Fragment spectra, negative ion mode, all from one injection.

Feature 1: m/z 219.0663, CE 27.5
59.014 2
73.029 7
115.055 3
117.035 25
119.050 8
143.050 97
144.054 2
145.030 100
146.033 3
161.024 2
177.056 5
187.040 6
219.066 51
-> Ion formula C12H11O4-; adduct and structure open. Confidence 1.00.
Fragment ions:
73.029 C3H5O2-
117.035 C8H5O-
119.050 C8H7O-
143.050 C10H7O-
145.030 C9H5O2-
177.056 C10H9O3-
187.040 C11H7O3-
219.066 C12H11O4- (precursor)

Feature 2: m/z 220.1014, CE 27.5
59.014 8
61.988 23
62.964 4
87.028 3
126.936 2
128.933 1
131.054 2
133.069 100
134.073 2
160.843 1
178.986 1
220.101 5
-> Ion formula C9H18NO3S-; adduct and structure open. Confidence 1.00.
Fragment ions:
59.014 C2H3O2-
133.069 C6H13OS-
220.101 C9H18NO3S- (precursor)

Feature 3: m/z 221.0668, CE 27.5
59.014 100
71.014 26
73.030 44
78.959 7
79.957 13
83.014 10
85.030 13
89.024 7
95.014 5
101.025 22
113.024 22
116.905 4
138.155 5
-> Likely formula C8H14O7 ([M-H]-, ion C8H13O7-). Confidence 0.96.
Fragment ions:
59.014 C2H3O2-
71.014 C3H3O2-
73.030 C3H5O2-
83.014 C4H3O2-
85.030 C4H5O2-
89.024 C3H5O3-
95.014 C5H3O2-
101.025 C4H5O3-
113.024 C5H5O3-
Candidates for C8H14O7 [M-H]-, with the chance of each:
CC(=O)OC(C(=O)CO)C(O)C(O)CO (in silico), p=11%
[(3S,4R,5R)-3,4,5,6-tetrahydroxy-2-oxohexyl] acetate, CC(=O)OCC(=O)C(O)C(O)C(O)CO, p=3%
not listed, p=86%

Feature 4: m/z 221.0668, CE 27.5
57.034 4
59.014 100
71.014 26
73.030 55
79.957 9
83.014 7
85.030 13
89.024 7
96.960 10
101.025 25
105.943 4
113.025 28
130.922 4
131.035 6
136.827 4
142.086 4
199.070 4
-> Likely formula C8H14O7 ([M-H]-, ion C8H13O7-). Confidence 0.96.
Fragment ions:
59.014 C2H3O2-
71.014 C3H3O2-
73.030 C3H5O2-
83.014 C4H3O2-
85.030 C4H5O2-
89.024 C3H5O3-
101.025 C4H5O3-
113.025 C5H5O3-
131.035 C5H7O4-
Candidates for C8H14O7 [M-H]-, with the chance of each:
CC(=O)OC(C(=O)CO)C(O)C(O)CO (in silico), p=11%
[(3S,4R,5R)-3,4,5,6-tetrahydroxy-2-oxohexyl] acetate, CC(=O)OCC(=O)C(O)C(O)C(O)CO, p=3%
not listed, p=86%

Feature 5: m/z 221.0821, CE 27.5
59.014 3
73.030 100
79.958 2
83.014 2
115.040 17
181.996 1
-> Likely formula C12H14O4 ([M-H]-, ion C12H13O4-). Confidence 0.94.
Fragment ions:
73.030 C3H5O2-
115.040 C5H7O3-

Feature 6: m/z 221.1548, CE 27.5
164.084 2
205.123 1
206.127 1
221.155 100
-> Ion formula C14H21O2-; adduct and structure open. Confidence 1.00.
Fragment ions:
164.084 C10H12O2-•
205.123 C13H17O2-
221.155 C14H21O2- (precursor)

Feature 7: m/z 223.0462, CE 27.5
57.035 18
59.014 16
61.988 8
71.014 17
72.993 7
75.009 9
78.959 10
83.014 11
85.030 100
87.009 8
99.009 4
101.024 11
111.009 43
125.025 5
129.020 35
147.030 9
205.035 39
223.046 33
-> Likely formula C7H12O8 ([M-H]-, ion C7H11O8-). Confidence 0.99.
Fragment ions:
57.035 C3H5O-
59.014 C2H3O2-
71.014 C3H3O2-
72.993 C2HO3-
75.009 C2H3O3-
83.014 C4H3O2-
85.030 C4H5O2-
87.009 C3H3O3-
99.009 C4H3O3-
101.024 C4H5O3-
111.009 C5H3O3-
125.025 C6H5O3-
129.020 C5H5O4-
147.030 C5H7O5-
205.035 C7H9O7-
223.046 C7H11O8- (precursor)
Candidates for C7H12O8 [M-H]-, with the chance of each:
2,3,5-trihydroxy-4-methoxyhexanedioic acid, COC(C(O)C(=O)O)C(O)C(O)C(=O)O, p=40%
2,3,5,6-tetrahydroxyheptanedioic acid, O=C(O)C(O)C(O)CC(O)C(O)C(=O)O, p=5%
2,3,4,5-tetrahydroxy-3-methylhexanedioic acid, CC(O)(C(O)C(=O)O)C(O)C(O)C(=O)O, p=4%
2,3,4,5-tetrahydroxy-2-methylhexanedioic acid, CC(O)(C(=O)O)C(O)C(O)C(O)C(=O)O, p=3%
not listed, p=48%

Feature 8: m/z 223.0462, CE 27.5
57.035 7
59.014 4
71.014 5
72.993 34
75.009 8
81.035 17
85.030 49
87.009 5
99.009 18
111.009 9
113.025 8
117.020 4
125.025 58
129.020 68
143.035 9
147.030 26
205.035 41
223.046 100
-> Likely formula C7H12O8 ([M-H]-, ion C7H11O8-). Confidence 0.96.
Fragment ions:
57.035 C3H5O-
59.014 C2H3O2-
71.014 C3H3O2-
72.993 C2HO3-
75.009 C2H3O3-
81.035 C5H5O-
85.030 C4H5O2-
87.009 C3H3O3-
99.009 C4H3O3-
111.009 C5H3O3-
113.025 C5H5O3-
117.020 C4H5O4-
125.025 C6H5O3-
129.020 C5H5O4-
143.035 C6H7O4-
147.030 C5H7O5-
205.035 C7H9O7-
223.046 C7H11O8- (precursor)
Candidates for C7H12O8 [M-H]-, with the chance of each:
2,3,5-trihydroxy-4-methoxyhexanedioic acid, COC(C(O)C(=O)O)C(O)C(O)C(=O)O, p=40%
2,3,5,6-tetrahydroxyheptanedioic acid, O=C(O)C(O)C(O)CC(O)C(O)C(=O)O, p=5%
2,3,4,5-tetrahydroxy-3-methylhexanedioic acid, CC(O)(C(O)C(=O)O)C(O)C(O)C(=O)O, p=4%
2,3,4,5-tetrahydroxy-2-methylhexanedioic acid, CC(O)(C(=O)O)C(O)C(O)C(O)C(=O)O, p=3%
not listed, p=48%

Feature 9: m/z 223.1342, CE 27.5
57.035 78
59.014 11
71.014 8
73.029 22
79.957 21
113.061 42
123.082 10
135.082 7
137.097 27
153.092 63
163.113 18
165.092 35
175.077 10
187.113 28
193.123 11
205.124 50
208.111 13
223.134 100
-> Ion formula C13H19O3-; adduct and structure open. Confidence 1.00.
Fragment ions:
57.035 C3H5O-
59.014 C2H3O2-
71.014 C3H3O2-
73.029 C3H5O2-
113.061 C6H9O2-
123.082 C8H11O-
135.082 C9H11O-
137.097 C9H13O-
153.092 C9H13O2-
163.113 C11H15O-
165.092 C10H13O2-
175.077 C11H11O2-
187.113 C13H15O-
193.123 C12H17O2-
205.124 C13H17O2-
208.111 C12H16O3-•
223.134 C13H19O3- (precursor)

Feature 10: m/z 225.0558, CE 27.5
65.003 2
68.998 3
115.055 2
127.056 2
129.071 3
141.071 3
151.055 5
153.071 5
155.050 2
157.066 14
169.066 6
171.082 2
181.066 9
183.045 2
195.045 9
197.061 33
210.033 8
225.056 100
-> Likely formula C14H10O3 ([M-H]-, ion C14H9O3-). Confidence 0.97.
Fragment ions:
65.003 C4HO-
68.998 C3HO2-
127.056 C10H7-
141.071 C11H9-
151.055 C12H7-
153.071 C12H9-
155.050 C11H7O-
169.066 C12H9O-
181.066 C13H9O-
183.045 C12H7O2-
195.045 C13H7O2-
197.061 C13H9O2-
225.056 C14H9O3- (precursor)

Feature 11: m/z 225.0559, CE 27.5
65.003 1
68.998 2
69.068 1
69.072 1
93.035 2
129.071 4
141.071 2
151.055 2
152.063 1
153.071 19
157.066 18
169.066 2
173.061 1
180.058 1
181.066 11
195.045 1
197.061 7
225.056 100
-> Likely formula C14H10O3 ([M-H]-, ion C14H9O3-). Confidence 0.99.
Fragment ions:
65.003 C4HO-
68.998 C3HO2-
93.035 C6H5O-
141.071 C11H9-
151.055 C12H7-
153.071 C12H9-
169.066 C12H9O-
181.066 C13H9O-
195.045 C13H7O2-
197.061 C13H9O2-
225.056 C14H9O3- (precursor)

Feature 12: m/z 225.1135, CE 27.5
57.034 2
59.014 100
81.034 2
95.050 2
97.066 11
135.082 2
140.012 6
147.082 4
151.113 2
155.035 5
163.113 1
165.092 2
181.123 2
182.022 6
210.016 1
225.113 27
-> Likely formula C12H18O4 ([M-H]-, ion C12H17O4-). Confidence 0.97.
Fragment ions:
59.014 C2H3O2-
97.066 C6H9O-
155.035 C7H7O4-
225.113 C12H17O4- (precursor)
Candidates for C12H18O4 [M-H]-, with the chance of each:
12-hydroxyjasmonic acid, O=C(O)CC1CCC(=O)C1CC=CCCO, p=41%
4'-hydroxyjasmonic acid, CC(O)C=CCC1C(=O)CCC1CC(=O)O, p=6%
not listed, p=53%

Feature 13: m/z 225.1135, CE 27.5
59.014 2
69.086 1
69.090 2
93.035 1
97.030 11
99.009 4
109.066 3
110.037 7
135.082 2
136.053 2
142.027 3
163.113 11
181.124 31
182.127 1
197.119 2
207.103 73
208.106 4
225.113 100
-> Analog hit: 5-(4-methyl-5-oxo-2H-furan-3-yl)pentanoic acid | CC1=C(CCCCC(=O)O)COC1=O | [M-H]- | delta +28.0313 | +C2H4. So [M-H]- of C12H18O4. The link is tentative. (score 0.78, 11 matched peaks).
Fragment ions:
59.014 C2H3O2-
97.030 C5H5O2-
109.066 C7H9O-
135.082 C9H11O-
163.113 C11H15O-
181.124 C11H17O2-
207.103 C12H15O3-
225.113 C12H17O4- (precursor)

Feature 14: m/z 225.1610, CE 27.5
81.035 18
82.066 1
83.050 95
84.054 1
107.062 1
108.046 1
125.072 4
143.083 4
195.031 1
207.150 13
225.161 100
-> Likely formula C12H22N2O2 ([M-H]-, ion C12H21N2O2-). Confidence 0.99.
Fragment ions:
81.035 C5H5O-
83.050 C5H7O-
125.072 C6H9N2O-
207.150 C12H19N2O-
225.161 C12H21N2O2- (precursor)

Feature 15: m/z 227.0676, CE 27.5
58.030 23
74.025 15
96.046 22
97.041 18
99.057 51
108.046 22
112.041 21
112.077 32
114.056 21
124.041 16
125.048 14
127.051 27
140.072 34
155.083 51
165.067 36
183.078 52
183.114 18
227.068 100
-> Ion formula C9H11N2O5-; adduct and structure open. Confidence 0.99.
Fragment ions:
58.030 C2H4NO-
74.025 C2H4NO2-
96.046 C5H6NO-
97.041 C4H5N2O-
99.057 C4H7N2O-
108.046 C6H6NO-
112.041 C5H6NO2-
112.077 C6H10NO-
114.056 C5H8NO2-
124.041 C6H6NO2-
125.048 C6H7NO2-•
127.051 C5H7N2O2-
140.072 C7H10NO2-
155.083 C7H11N2O2-
165.067 C8H9N2O2-
183.078 C8H11N2O3-
227.068 C9H11N2O5- (precursor)

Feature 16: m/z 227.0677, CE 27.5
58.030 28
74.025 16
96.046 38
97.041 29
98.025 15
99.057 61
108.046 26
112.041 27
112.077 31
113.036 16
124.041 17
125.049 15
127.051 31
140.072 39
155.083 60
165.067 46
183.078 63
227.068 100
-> Ion formula C9H11N2O5-; adduct and structure open. Confidence 0.99.
Fragment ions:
58.030 C2H4NO-
74.025 C2H4NO2-
96.046 C5H6NO-
97.041 C4H5N2O-
98.025 C4H4NO2-
99.057 C4H7N2O-
108.046 C6H6NO-
112.041 C5H6NO2-
112.077 C6H10NO-
113.036 C4H5N2O2-
124.041 C6H6NO2-
125.049 C6H7NO2-•
127.051 C5H7N2O2-
140.072 C7H10NO2-
155.083 C7H11N2O2-
165.067 C8H9N2O2-
183.078 C8H11N2O3-
227.068 C9H11N2O5- (precursor)

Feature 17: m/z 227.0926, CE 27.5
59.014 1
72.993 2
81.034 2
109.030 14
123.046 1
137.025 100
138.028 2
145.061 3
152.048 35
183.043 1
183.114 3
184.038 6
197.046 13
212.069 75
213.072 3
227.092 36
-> Likely formula C11H16O5 ([M-H]-, ion C11H15O5-). Class: Phenols. Confidence 0.99.
Fragment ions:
109.030 C6H5O2-
137.025 C7H5O3-
152.048 C8H8O3-•
197.046 C9H9O5-
212.069 C10H12O5-•
227.092 C11H15O5- (precursor)
Candidates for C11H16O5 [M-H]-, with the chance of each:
3-(4-hydroxy-3,5-dimethoxyphenyl)propane-1,2-diol, COc1cc(CC(O)CO)cc(OC)c1O, p=24%
not listed, p=76%

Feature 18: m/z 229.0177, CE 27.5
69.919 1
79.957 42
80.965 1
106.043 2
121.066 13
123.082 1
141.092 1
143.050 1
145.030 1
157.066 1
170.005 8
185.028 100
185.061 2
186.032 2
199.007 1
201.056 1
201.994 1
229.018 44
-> Likely formula C9H10O5S ([M-H]-, ion C9H9O5S-). Confidence 1.00.
Fragment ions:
121.066 C8H9O-
185.028 C8H9O3S-
229.018 C9H9O5S- (precursor)
Candidates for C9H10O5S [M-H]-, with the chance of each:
2-ethyl-5-sulfobenzoic acid, CCc1ccc(S(=O)(=O)O)cc1C(=O)O, p=18%
3-(2-sulfophenyl)propanoic acid, O=C(O)CCc1ccccc1S(=O)(=O)O, p=10%
3-ethyl-2-sulfobenzoic acid, CCc1cccc(C(=O)O)c1S(=O)(=O)O, p=6%
3-(4-sulfophenyl)propanoic acid, O=C(O)CCc1ccc(S(=O)(=O)O)cc1, p=5%
O=C(O)CCc1cccc(S(=O)(=O)O)c1 (in silico), p=5%
not listed, p=56%

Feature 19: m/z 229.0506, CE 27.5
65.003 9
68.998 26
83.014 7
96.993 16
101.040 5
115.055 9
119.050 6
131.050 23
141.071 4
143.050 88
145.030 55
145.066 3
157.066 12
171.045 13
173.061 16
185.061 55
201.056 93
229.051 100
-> Likely formula C13H10O4 ([M-H]-, ion C13H9O4-). Confidence 0.97.
Fragment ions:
65.003 C4HO-
68.998 C3HO2-
83.014 C4H3O2-
96.993 C4HO3-
101.040 C8H5-
115.055 C9H7-
131.050 C9H7O-
141.071 C11H9-
143.050 C10H7O-
145.030 C9H5O2-
157.066 C11H9O-
171.045 C11H7O2-
173.061 C11H9O2-
185.061 C12H9O2-
201.056 C12H9O3-
229.051 C13H9O4- (precursor)

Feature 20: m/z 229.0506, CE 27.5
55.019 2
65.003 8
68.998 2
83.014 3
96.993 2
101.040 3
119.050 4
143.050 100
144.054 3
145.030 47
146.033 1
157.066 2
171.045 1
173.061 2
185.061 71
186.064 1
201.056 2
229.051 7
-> Likely formula C13H10O4 ([M-H]-, ion C13H9O4-). Confidence 1.00.
Fragment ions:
65.003 C4HO-
143.050 C10H7O-
145.030 C9H5O2-
185.061 C12H9O2-
229.051 C13H9O4- (precursor)

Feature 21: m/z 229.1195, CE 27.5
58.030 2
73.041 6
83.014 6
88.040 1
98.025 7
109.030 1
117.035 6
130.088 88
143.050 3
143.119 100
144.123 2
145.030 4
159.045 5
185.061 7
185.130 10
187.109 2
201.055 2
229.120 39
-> Likely formula C10H18N2O4 ([M-H]-, ion C10H17N2O4-). Class: Carboxylic acids and derivatives. Confidence 0.97.
Fragment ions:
73.041 C2H5N2O-
83.014 C4H3O2-
98.025 C4H4NO2-
117.035 C8H5O-
130.088 C6H12NO2-
143.119 C7H15N2O-
185.130 C9H17N2O2-
229.120 C10H17N2O4- (precursor)
Candidates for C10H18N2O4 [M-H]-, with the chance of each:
2-[(2-acetamidoacetyl)amino]-4-methylpentanoic acid, CC(=O)NCC(=O)NC(CC(C)C)C(=O)O, p=14%
not listed, p=86%

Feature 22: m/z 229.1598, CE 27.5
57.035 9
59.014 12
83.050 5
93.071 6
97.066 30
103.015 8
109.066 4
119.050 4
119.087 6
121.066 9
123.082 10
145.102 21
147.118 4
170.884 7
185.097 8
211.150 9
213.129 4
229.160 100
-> Likely formula C16H22O ([M-H]-, ion C16H21O-). Confidence 0.92.
Fragment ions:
57.035 C3H5O-
83.050 C5H7O-
93.071 C7H9-
97.066 C6H9O-
109.066 C7H9O-
119.050 C8H7O-
119.087 C9H11-
121.066 C8H9O-
123.082 C8H11O-
145.102 C11H13-
147.118 C11H15-
185.097 C13H13O-
211.150 C16H19-
213.129 C15H17O-
229.160 C16H21O- (precursor)

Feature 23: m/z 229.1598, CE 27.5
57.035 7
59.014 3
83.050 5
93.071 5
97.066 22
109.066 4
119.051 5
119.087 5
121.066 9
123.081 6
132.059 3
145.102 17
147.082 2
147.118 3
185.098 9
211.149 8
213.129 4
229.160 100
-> Likely formula C16H22O ([M-H]-, ion C16H21O-). Confidence 0.91.
Fragment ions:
57.035 C3H5O-
83.050 C5H7O-
93.071 C7H9-
97.066 C6H9O-
109.066 C7H9O-
119.051 C8H7O-
119.087 C9H11-
121.066 C8H9O-
123.081 C8H11O-
132.059 C9H8O-•
145.102 C11H13-
147.082 C10H11O-
147.118 C11H15-
185.098 C13H13O-
211.149 C16H19-
213.129 C15H17O-
229.160 C16H21O- (precursor)

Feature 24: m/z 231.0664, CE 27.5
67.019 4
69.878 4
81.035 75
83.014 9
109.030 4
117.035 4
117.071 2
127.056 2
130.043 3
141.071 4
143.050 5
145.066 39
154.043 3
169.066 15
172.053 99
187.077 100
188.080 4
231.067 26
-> Likely formula C13H12O4 ([M-H]-, ion C13H11O4-). Confidence 1.00.
Fragment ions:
67.019 C4H3O-
81.035 C5H5O-
83.014 C4H3O2-
109.030 C6H5O2-
117.035 C8H5O-
143.050 C10H7O-
145.066 C10H9O-
169.066 C12H9O-
172.053 C11H8O2-•
187.077 C12H11O2-
231.067 C13H11O4- (precursor)
Candidates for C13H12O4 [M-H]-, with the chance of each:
2-hydroxy-4-oxo-6-phenylcyclohex-2-ene-1-carboxylic acid, O=C1C=C(O)C(C(=O)O)C(c2ccccc2)C1, p=17%
4-(3-hydroxy-5-oxocyclohex-3-en-1-yl)benzoic acid, O=C1C=C(O)CC(c2ccc(C(=O)O)cc2)C1, p=5%
5-acetyl-4-hydroxy-2-phenyl-2,3-dihydropyran-6-one, CC(=O)C1=C(O)CC(c2ccccc2)OC1=O, p=5%
5-(1-hydroxy-1-phenylethyl)furan-2-carboxylic acid, CC(O)(c1ccccc1)c1ccc(C(=O)O)o1, p=5%
not listed, p=68%

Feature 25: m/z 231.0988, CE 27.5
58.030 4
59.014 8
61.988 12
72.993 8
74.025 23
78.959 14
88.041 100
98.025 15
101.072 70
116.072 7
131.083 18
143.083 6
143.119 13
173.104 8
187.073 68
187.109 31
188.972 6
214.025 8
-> Ion formula C9H15N2O5-; adduct and structure open. Confidence 1.00.
Fragment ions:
58.030 C2H4NO-
59.014 C2H3O2-
72.993 C2HO3-
74.025 C2H4NO2-
88.041 C3H6NO2-
98.025 C4H4NO2-
101.072 C4H9N2O-
116.072 C5H10NO2-
131.083 C5H11N2O2-
143.083 C6H11N2O2-
143.119 C7H15N2O-
187.073 C7H11N2O4-
187.109 C8H15N2O3-

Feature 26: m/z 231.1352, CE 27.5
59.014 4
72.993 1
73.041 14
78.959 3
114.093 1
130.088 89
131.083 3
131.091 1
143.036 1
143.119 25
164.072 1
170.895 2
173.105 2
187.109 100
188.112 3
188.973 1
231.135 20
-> Likely formula C10H20N2O4 ([M-H]-, ion C10H19N2O4-). Confidence 1.00.
Fragment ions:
59.014 C2H3O2-
73.041 C2H5N2O-
130.088 C6H12NO2-
143.119 C7H15N2O-
187.109 C8H15N2O3-
231.135 C10H19N2O4- (precursor)
Candidates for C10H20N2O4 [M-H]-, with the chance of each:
Threonylleucine, CC(C)CC(NC(=O)C(N)C(C)O)C(=O)O, p=30%
Thr-Ile, CCC(C)C(NC(=O)C(N)C(C)O)C(=O)O, p=20%
not listed, p=50%

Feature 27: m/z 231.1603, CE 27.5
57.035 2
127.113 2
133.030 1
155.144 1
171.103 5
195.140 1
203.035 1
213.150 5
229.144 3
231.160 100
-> Likely formula C12H24O4 ([M-H]-, ion C12H23O4-). Confidence 1.00.
Fragment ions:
57.035 C3H5O-
127.113 C8H15O-
155.144 C10H19O-
171.103 C9H15O3-
195.140 C12H19O2-
213.150 C12H21O3-
231.160 C12H23O4- (precursor)
Candidates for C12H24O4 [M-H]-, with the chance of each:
9,10-dihydroxydodecanoic acid, CCC(O)C(O)CCCCCCCC(=O)O, p=22%
O=C(O)CCCCCCCC(O)CCCO (in silico), p=13%
9,11-dihydroxydodecanoic acid, CC(O)CC(O)CCCCCCCC(=O)O, p=8%
not listed, p=57%

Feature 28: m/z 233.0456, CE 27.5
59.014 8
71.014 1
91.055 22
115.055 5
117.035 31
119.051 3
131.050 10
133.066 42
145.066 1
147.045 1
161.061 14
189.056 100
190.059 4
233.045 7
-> Likely formula C12H10O5 ([M-H]-, ion C12H9O5-). Confidence 0.99.
Fragment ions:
59.014 C2H3O2-
115.055 C9H7-
117.035 C8H5O-
131.050 C9H7O-
133.066 C9H9O-
161.061 C10H9O2-
189.056 C11H9O3-
233.045 C12H9O5- (precursor)
Candidates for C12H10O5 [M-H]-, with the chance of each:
CC1(C(=O)O)OC(=O)C(=Cc2ccccc2)O1, p=20%
2-(4-hydroxy-5-oxo-3-phenyl-2H-furan-2-yl)acetic acid, O=C(O)CC1OC(=O)C(O)=C1c1ccccc1, p=10%
not listed, p=70%

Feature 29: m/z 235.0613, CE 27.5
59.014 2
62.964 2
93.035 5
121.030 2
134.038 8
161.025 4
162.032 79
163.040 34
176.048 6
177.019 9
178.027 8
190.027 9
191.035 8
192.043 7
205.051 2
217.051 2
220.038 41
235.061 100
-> Likely formula C12H12O5 ([M-H]-, ion C12H11O5-). Confidence 1.00.
Fragment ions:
93.035 C6H5O-
161.025 C9H5O3-
162.032 C9H6O3-•
163.040 C9H7O3-
177.019 C9H5O4-
190.027 C10H6O4-•
191.035 C10H7O4-
220.038 C11H8O5-•
235.061 C12H11O5- (precursor)

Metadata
Species named by the depositors: Scutellaria barbata
MS platform: Q Exactive
Project: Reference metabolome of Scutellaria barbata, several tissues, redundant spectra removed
